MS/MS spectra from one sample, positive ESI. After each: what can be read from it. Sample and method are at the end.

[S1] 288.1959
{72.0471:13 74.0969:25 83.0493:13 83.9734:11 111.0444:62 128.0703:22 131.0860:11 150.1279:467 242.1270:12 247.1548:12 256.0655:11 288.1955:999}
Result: Composition C18H26NO2+; not identified further. Confidence 0.99. Retention 3.0 min.
Peak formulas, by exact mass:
- 288.1955 C18H26NO2+ (precursor)
- 150.1279 C10H16N+
- 128.0703 C6H10NO2+
- 111.0444 C6H7O2+
- 74.0969 C4H12N+

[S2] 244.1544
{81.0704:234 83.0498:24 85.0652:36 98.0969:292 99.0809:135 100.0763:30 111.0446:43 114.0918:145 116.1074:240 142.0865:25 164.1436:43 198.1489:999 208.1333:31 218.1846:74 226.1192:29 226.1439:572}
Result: Composition C12H22NO4+; not identified further. Confidence 1.00. Retention 3.0 min.
Peak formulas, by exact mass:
- 226.1439 C12H20NO3+
- 198.1489 C11H20NO2+
- 164.1436 C11H18N+
- 116.1074 C6H14NO+
- 114.0918 C6H12NO+
- 111.0446 C6H7O2+
- 99.0809 C6H11O+
- 98.0969 C6H12N+
- 81.0704 C6H9+

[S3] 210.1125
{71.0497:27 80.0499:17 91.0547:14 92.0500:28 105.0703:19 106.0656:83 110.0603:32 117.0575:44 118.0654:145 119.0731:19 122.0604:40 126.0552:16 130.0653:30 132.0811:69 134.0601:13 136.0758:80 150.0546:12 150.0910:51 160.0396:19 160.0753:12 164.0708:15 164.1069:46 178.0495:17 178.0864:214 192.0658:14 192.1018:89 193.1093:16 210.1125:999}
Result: Likely formula C11H15NO3 ([M+H]+, ion C11H16NO3+). Confidence 0.72. Retention 3.1 min.
Candidates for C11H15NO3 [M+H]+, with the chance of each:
- methyl 5-(1-oxidopyridin-1-ium-3-yl)pentanoate, COC(=O)CCCCc1ccc[n+]([O-])c1 0.30
- none of these 0.70
Peak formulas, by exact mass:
- 210.1125 C11H16NO3+ (precursor)
- 192.1018 C11H14NO2+
- 178.0864 C10H12NO2+
- 164.1069 C10H14NO+
- 164.0708 C9H10NO2+
- 160.0753 C10H10NO+
- 150.0910 C9H12NO+
- 150.0546 C8H8NO2+
- 136.0758 C8H10NO+
- 134.0601 C8H8NO+
- 132.0811 C9H10N+
- 130.0653 C9H8N+
- 126.0552 C6H8NO2+
- 122.0604 C7H8NO+
- 118.0654 C8H8N+
- 117.0575 C8H7N+•
- 110.0603 C6H8NO+
- 106.0656 C7H8N+
- 105.0703 C8H9+
- 92.0500 C6H6N+
- 91.0547 C7H7+
- 80.0499 C5H6N+
- 71.0497 C4H7O+

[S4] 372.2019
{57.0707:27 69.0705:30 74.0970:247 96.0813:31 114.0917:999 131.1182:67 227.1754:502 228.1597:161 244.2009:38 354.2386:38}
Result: Composition C18H30NO7+; not identified further. Another ion of the same compound would help confirm this. Confidence 0.90. Retention 3.1 min.
Peak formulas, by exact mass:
- 228.1597 C12H22NO3+
- 114.0917 C6H12NO+
- 74.0970 C4H12N+

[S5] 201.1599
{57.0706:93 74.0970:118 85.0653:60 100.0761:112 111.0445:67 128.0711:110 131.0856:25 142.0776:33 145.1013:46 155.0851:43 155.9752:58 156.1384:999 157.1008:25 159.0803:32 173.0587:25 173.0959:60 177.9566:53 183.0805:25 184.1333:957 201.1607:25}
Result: Likely formula C10H20N2O2 ([M+H]+, ion C10H21N2O2+). Confidence 0.98. Retention 2.9 min.
Candidates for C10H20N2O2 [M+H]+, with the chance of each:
- N'-butylhexanediamide, CCCCNC(=O)CCCCC(N)=O 0.27
- none of these 0.73
Peak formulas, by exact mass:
- 201.1607 C10H21N2O2+ (precursor)
- 184.1333 C10H18NO2+
- 156.1384 C9H18NO+
- 128.0711 C6H10NO2+
- 100.0761 C5H10NO+
- 85.0653 C5H9O+
- 74.0970 C4H12N+
- 57.0706 C4H9+

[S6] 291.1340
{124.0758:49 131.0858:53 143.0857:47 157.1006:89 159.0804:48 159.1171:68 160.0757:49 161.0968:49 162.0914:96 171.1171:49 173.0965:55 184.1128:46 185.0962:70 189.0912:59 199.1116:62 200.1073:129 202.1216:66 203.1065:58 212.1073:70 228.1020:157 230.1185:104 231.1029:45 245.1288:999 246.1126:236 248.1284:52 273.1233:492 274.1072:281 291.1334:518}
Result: Composition C15H19N2O4+; not identified further. Confidence 0.99. Retention 3.3 min.
Peak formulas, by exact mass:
- 291.1334 C15H19N2O4+ (precursor)
- 273.1233 C15H17N2O3+
- 248.1284 C14H18NO3+
- 246.1126 C14H16NO3+
- 245.1288 C14H17N2O2+
- 231.1029 C14H15O3+
- 230.1185 C14H16NO2+
- 228.1020 C14H14NO2+
- 212.1073 C14H14NO+
- 203.1065 C13H15O2+
- 200.1073 C13H14NO+
- 199.1116 C14H15O+
- 189.0912 C12H13O2+
- 185.0962 C13H13O+
- 184.1128 C13H14N+
- 173.0965 C12H13O+
- 171.1171 C13H15+
- 162.0914 C10H12NO+
- 161.0968 C11H13O+
- 160.0757 C10H10NO+
- 159.1171 C12H15+
- 159.0804 C11H11O+
- 143.0857 C11H11+
- 131.0858 C10H11+
- 124.0758 C7H10NO+

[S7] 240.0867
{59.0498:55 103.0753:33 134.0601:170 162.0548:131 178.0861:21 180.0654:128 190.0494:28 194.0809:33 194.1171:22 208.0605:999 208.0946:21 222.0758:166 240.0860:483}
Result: Likely formula C11H13NO5 ([M+H]+, ion C11H14NO5+). Confidence 0.96. Retention 2.9 min.
Peak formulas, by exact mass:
- 240.0860 C11H14NO5+ (precursor)
- 222.0758 C11H12NO4+
- 208.0605 C10H10NO4+
- 180.0654 C9H10NO3+
- 162.0548 C9H8NO2+
- 134.0601 C8H8NO+
- 59.0498 C3H7O+

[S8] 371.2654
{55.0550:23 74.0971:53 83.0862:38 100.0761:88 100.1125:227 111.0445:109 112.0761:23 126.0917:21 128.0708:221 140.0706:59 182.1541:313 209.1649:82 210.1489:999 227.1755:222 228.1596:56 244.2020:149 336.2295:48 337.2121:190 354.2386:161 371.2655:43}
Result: Composition C18H35N4O4+; not identified further. Confidence 1.00. Retention 2.8 min.
Peak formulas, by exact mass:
- 371.2655 C18H35N4O4+ (precursor)
- 336.2295 C18H30N3O3+
- 244.2020 C12H26N3O2+
- 228.1596 C12H22NO3+
- 227.1755 C12H23N2O2+
- 210.1489 C12H20NO2+
- 209.1649 C12H21N2O+
- 182.1541 C11H20NO+
- 140.0706 C7H10NO2+
- 128.0708 C6H10NO2+
- 111.0445 C6H7O2+
- 100.1125 C6H14N+
- 100.0761 C5H10NO+
- 74.0971 C4H12N+

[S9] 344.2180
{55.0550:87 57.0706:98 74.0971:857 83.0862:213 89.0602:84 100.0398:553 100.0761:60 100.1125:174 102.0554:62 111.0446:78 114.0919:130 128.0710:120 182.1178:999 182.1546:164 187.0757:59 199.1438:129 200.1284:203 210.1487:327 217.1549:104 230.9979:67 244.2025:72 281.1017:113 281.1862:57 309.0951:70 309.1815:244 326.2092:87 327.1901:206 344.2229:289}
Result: Likely formula C16H29N3O5 ([M+H]+, ion C16H30N3O5+). Confidence 0.91. Retention 2.7 min.
Peak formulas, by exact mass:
- 344.2229 C16H30N3O5+ (precursor)
- 326.2092 C16H28N3O4+
- 309.1815 C16H25N2O4+
- 281.1862 C15H25N2O3+
- 244.2025 C12H26N3O2+
- 217.1549 C10H21N2O3+
- 210.1487 C12H20NO2+
- 200.1284 C10H18NO3+
- 199.1438 C10H19N2O2+
- 187.0757 C12H11O2+
- 182.1546 C11H20NO+
- 182.1178 C10H16NO2+
- 128.0710 C6H10NO2+
- 114.0919 C6H12NO+
- 111.0446 C6H7O2+
- 102.0554 C4H8NO2+
- 100.1125 C6H14N+
- 100.0761 C5H10NO+
- 100.0398 C4H6NO2+
- 89.0602 C4H9O2+
- 83.0862 C6H11+
- 74.0971 C4H12N+
- 57.0706 C4H9+
- 55.0550 C4H7+

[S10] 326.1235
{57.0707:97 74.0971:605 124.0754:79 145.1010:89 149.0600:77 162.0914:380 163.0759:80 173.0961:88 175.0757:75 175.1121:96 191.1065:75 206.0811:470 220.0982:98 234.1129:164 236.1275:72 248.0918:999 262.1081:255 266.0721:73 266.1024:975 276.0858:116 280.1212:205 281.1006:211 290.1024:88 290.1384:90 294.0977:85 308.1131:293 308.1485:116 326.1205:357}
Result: Likely formula C15H19NO7 ([M+H]+, ion C15H20NO7+). Confidence 0.84. Retention 3.2 min.
Peak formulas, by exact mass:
- 308.1131 C15H18NO6+
- 294.0977 C14H16NO6+
- 290.1024 C15H16NO5+
- 266.1024 C13H16NO5+
- 262.1081 C14H16NO4+
- 248.0918 C13H14NO4+
- 234.1129 C13H16NO3+
- 220.0982 C12H14NO3+
- 206.0811 C11H12NO3+
- 191.1065 C12H15O2+
- 175.1121 C12H15O+
- 175.0757 C11H11O2+
- 173.0961 C12H13O+
- 163.0759 C10H11O2+
- 162.0914 C10H12NO+
- 149.0600 C9H9O2+
- 145.1010 C11H13+
- 124.0754 C7H10NO+
- 74.0971 C4H12N+
- 57.0707 C4H9+

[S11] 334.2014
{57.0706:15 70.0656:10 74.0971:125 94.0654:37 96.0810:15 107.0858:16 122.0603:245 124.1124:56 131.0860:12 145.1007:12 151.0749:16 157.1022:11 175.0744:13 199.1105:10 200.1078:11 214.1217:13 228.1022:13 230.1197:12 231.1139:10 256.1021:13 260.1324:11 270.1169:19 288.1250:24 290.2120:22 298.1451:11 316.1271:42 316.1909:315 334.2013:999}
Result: Likely formula C19H27NO4 ([M+H]+, ion C19H28NO4+). Confidence 0.74. Retention 3.1 min.
Peak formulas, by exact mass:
- 334.2013 C19H28NO4+ (precursor)
- 316.1909 C19H26NO3+
- 290.2120 C18H28NO2+
- 151.0749 C9H11O2+
- 124.1124 C8H14N+
- 122.0603 C7H8NO+
- 107.0858 C8H11+
- 96.0810 C6H10N+
- 94.0654 C6H8N+
- 74.0971 C4H12N+
- 57.0706 C4H9+

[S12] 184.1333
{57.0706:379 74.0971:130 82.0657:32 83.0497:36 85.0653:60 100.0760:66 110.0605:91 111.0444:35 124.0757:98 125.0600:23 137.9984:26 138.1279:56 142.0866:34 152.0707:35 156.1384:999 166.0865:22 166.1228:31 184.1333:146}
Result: Composition C10H18NO2+; not identified further. Confidence 1.00. Retention 2.9 min.
Peak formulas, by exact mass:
- 184.1333 C10H18NO2+ (precursor)
- 156.1384 C9H18NO+
- 138.1279 C9H16N+
- 124.0757 C7H10NO+
- 110.0605 C6H8NO+
- 100.0760 C5H10NO+
- 85.0653 C5H9O+
- 74.0971 C4H12N+
- 57.0706 C4H9+

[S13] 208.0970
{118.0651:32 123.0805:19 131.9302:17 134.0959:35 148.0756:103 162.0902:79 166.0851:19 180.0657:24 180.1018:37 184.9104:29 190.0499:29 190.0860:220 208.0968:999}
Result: Composition C11H14NO3+; not identified further. Confidence 1.00. Retention 3.3 min.
Peak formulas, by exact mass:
- 208.0968 C11H14NO3+ (precursor)
- 190.0860 C11H12NO2+
- 180.1018 C10H14NO2+
- 180.0657 C9H10NO3+
- 148.0756 C9H10NO+
- 134.0959 C9H12N+
- 123.0805 C8H11O+
- 118.0651 C8H8N+

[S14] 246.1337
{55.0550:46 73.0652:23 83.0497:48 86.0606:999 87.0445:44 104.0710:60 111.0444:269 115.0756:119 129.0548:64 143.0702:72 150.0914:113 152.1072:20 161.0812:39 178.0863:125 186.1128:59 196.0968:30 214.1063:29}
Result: Likely formula C11H19NO5 ([M+H]+, ion C11H20NO5+). Likely class: Carboxylic acids and derivatives. Confidence 0.99. Retention 2.9 min.
Candidates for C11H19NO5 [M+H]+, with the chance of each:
- O=C(O)CCCCCC(=O)NCCCC(=O)O (in silico) 0.20
- none of these 0.80
Peak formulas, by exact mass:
- 186.1128 C9H16NO3+
- 178.0863 C10H12NO2+
- 150.0914 C9H12NO+
- 143.0702 C7H11O3+
- 129.0548 C6H9O3+
- 115.0756 C6H11O2+
- 111.0444 C6H7O2+
- 104.0710 C4H10NO2+
- 87.0445 C4H7O2+
- 86.0606 C4H8NO+
- 83.0497 C5H7O+
- 55.0550 C4H7+

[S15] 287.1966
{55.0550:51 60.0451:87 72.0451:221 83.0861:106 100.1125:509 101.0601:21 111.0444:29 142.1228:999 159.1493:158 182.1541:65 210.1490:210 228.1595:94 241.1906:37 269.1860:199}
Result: Composition C14H27N2O4+; not identified further. Likely class: Fatty Acyls. Confidence 1.00. Retention 3.2 min.
Peak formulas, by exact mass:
- 269.1860 C14H25N2O3+
- 228.1595 C12H22NO3+
- 210.1490 C12H20NO2+
- 182.1541 C11H20NO+
- 159.1493 C8H19N2O+
- 142.1228 C8H16NO+
- 100.1125 C6H14N+
- 83.0861 C6H11+
- 72.0451 C3H6NO+
- 60.0451 C2H6NO+
- 55.0550 C4H7+

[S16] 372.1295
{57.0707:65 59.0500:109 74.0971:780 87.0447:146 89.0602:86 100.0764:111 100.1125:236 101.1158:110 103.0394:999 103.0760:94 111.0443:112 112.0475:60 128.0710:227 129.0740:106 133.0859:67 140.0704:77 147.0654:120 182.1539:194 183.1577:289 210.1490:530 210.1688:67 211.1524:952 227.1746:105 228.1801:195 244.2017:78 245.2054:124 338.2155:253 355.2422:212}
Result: Composition C16H22NO9+; not identified further. Confidence 0.91. Retention 2.7 min.
Peak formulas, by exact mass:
- 210.1490 C12H20NO2+
- 147.0654 C6H11O4+
- 133.0859 C6H13O3+
- 111.0443 C6H7O2+
- 103.0760 C5H11O2+
- 103.0394 C4H7O3+
- 89.0602 C4H9O2+
- 87.0447 C4H7O2+
- 59.0500 C3H7O+
- 57.0707 C4H9+

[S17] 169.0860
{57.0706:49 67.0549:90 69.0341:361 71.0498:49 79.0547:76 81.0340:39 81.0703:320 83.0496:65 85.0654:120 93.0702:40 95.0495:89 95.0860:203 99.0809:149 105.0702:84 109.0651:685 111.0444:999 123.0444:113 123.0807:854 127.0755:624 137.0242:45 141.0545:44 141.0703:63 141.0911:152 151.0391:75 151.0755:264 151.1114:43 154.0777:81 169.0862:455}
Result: Composition C9H13O3+; not identified further. Confidence 1.00. Retention 2.8 min.
Candidates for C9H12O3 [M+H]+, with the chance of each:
- 3-methyl-2-(3-oxobutyl)-2H-furan-5-one, CC(=O)CCC1OC(=O)C=C1C 0.18
- Epoxyoxophorone, CC1(C)CC(=O)C2OC2(C)C1=O 0.04
- 2-(3-oxobutyl)cyclopentane-1,3-dione, CC(=O)CCC1C(=O)CCC1=O 0.03
- CC(=O)CCC1=C(C)COC1=O (in silico) 0.03
- none of these 0.72
Peak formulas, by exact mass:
- 169.0862 C9H13O3+ (precursor)
- 151.0755 C9H11O2+
- 141.0911 C8H13O2+
- 141.0545 C7H9O3+
- 127.0755 C7H11O2+
- 123.0807 C8H11O+
- 123.0444 C7H7O2+
- 111.0444 C6H7O2+
- 109.0651 C7H9O+
- 105.0702 C8H9+
- 99.0809 C6H11O+
- 95.0860 C7H11+
- 95.0495 C6H7O+
- 85.0654 C5H9O+
- 83.0496 C5H7O+
- 81.0703 C6H9+
- 79.0547 C6H7+
- 71.0498 C4H7O+
- 69.0341 C4H5O+
- 67.0549 C5H7+
- 57.0706 C4H9+

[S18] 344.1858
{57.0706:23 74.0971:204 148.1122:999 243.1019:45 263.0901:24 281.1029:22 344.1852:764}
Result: Composition C20H26NO4+; not identified further. Confidence 1.00. Retention 3.2 min.
Peak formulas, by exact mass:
- 344.1852 C20H26NO4+ (precursor)
- 243.1019 C15H15O3+
- 148.1122 C10H14N+
- 74.0971 C4H12N+

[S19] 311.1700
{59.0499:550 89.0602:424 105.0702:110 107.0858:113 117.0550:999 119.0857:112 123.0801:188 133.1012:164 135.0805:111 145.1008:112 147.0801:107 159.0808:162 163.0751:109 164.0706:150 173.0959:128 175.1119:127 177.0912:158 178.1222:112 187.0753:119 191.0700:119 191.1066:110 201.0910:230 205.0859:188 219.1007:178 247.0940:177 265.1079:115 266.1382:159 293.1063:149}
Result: Likely formula C13H26O8 ([M+H]+, ion C13H27O8+). Confidence 0.92. Retention 3.0 min.
Candidates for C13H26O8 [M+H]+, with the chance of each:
- COC(=O)COCCOCCOCCOCCOCCO 0.15
- none of these 0.85
Peak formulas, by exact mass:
- 191.1066 C12H15O2+
- 177.0912 C11H13O2+
- 175.1119 C12H15O+
- 163.0751 C10H11O2+
- 159.0808 C11H11O+
- 147.0801 C10H11O+
- 145.1008 C11H13+
- 135.0805 C9H11O+
- 133.1012 C10H13+
- 123.0801 C8H11O+
- 119.0857 C9H11+
- 117.0550 C5H9O3+
- 107.0858 C8H11+
- 105.0702 C8H9+
- 89.0602 C4H9O2+
- 59.0499 C3H7O+

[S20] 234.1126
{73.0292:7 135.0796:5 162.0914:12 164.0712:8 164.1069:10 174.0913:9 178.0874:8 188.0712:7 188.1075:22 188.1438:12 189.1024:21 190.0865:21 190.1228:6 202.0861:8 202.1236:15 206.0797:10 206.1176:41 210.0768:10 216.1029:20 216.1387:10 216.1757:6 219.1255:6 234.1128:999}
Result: Composition C13H16NO3+; not identified further. Confidence 1.00. Retention 2.8 min.
Peak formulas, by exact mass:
- 234.1128 C13H16NO3+ (precursor)
- 216.1029 C13H14NO2+
- 206.1176 C12H16NO2+
- 202.0861 C12H12NO2+
- 190.1228 C12H16NO+
- 190.0865 C11H12NO2+
- 188.1075 C12H14NO+
- 188.0712 C11H10NO2+
- 178.0874 C10H12NO2+
- 174.0913 C11H12NO+
- 164.1069 C10H14NO+
- 164.0712 C9H10NO2+
- 162.0914 C10H12NO+
- 73.0292 C3H5O2+

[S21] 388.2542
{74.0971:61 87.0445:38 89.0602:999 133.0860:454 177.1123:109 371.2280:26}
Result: Best structure, with high confidence: Octaethylene glycol, OCCOCCOCCOCCOCCOCCOCCOCCO (C16H34O9, [M+NH4]+). Likely class: Organooxygen compounds. Confidence 0.91. Retention 2.8 min.
Candidates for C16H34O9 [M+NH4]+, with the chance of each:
- Octaethylene glycol, OCCOCCOCCOCCOCCOCCOCCOCCO 0.91
- none of these 0.09
Peak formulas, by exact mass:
- 177.1123 C8H17O4+ from *CCOCCOCCOCCO
- 133.0860 C6H13O3+ from *CCOCCOCCO
- 89.0602 C4H9O2+ from *CCOCCO

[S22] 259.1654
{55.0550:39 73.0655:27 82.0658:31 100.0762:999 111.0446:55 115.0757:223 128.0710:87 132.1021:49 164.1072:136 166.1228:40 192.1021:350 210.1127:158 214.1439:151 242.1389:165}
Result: Composition C12H23N2O4+; not identified further. Confidence 1.00. Retention 2.7 min.
Peak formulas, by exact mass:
- 242.1389 C12H20NO4+
- 214.1439 C11H20NO3+
- 210.1127 C11H16NO3+
- 192.1021 C11H14NO2+
- 166.1228 C10H16NO+
- 164.1072 C10H14NO+
- 132.1021 C6H14NO2+
- 128.0710 C6H10NO2+
- 115.0757 C6H11O2+
- 111.0446 C6H7O2+
- 100.0762 C5H10NO+

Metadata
Source given for the study: environmental samples
Acquired on: Q Exactive
Study design: Marine dissolved organic matter was solid-phase extracted (PPL) from seawater samples collected during the EXPORTS field campaign, including CTD casts and shipboard incubation experiments.
Setting: shipboard incubation experiment
Material: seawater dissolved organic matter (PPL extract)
Method: LC-MS/MS positive mode, Q Exactive
Project: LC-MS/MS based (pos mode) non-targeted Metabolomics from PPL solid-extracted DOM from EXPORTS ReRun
